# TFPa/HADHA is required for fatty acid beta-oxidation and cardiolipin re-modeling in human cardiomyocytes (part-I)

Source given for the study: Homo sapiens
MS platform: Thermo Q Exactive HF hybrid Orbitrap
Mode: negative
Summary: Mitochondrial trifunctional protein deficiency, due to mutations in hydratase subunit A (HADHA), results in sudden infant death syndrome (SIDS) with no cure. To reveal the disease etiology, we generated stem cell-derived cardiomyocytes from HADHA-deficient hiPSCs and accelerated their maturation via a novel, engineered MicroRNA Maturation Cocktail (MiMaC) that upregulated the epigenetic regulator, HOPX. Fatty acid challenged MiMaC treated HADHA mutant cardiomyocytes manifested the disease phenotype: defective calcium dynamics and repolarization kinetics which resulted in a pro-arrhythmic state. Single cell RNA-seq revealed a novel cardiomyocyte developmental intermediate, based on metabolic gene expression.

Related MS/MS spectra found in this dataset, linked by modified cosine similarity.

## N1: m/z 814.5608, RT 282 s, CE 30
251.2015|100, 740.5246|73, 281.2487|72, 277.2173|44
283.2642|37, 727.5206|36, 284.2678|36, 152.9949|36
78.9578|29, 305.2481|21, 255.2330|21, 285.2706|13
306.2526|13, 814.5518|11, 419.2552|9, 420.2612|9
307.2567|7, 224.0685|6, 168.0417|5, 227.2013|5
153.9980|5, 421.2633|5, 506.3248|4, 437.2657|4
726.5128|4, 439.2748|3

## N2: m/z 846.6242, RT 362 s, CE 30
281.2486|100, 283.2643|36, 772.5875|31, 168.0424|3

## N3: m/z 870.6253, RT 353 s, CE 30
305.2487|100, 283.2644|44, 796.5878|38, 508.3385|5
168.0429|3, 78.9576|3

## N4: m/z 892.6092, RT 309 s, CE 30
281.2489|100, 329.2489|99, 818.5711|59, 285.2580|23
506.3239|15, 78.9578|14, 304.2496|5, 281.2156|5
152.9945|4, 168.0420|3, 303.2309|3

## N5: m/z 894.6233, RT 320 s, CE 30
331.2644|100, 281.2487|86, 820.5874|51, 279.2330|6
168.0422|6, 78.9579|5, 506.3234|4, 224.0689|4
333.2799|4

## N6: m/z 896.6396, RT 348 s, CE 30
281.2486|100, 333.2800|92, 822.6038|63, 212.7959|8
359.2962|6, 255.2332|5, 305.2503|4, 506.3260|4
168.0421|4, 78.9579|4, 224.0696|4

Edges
N6 - N2: 50.0154 (+C4H2)
N6 - N5: 2.0163 (+H2)
N6 - N4: 4.0304 (+H4)
N6 - N1: 82.0787 (+C6H10)
N3 - N2: 24.0011 (+C2)

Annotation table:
N6: Fragments are those of a phosphatidylcholine. Mass fits PC 18:1_22:3, C48H88NO8P, as [M+CH3COO]-. Double-bond positions are not determined.
N2: Fragments are those of a phosphatidylcholine. Mass fits PC 18:0_18:1, C44H86NO8P, as [M+CH3COO]-.
N5: Assigned ions: 820.5874 C47H83NO8P-, 331.2644 C22H35O2-, 281.2487 C18H33O2-. Fragments are those of a phosphatidylcholine. Mass fits PC 18:1_22:4, C48H86NO8P, as [M+CH3COO]-.
N4: [M+CH3COO]- of PC 18:1_22:5, C48H84NO8P (rule-based lipid annotation).
N1: Level 3: PC 16:2_18:1 | C42H78NO8P | [M+CH3COO]-.
N3: [M+CH3COO]- of PC 18:0_20:3, C46H86NO8P (rule-based lipid annotation).
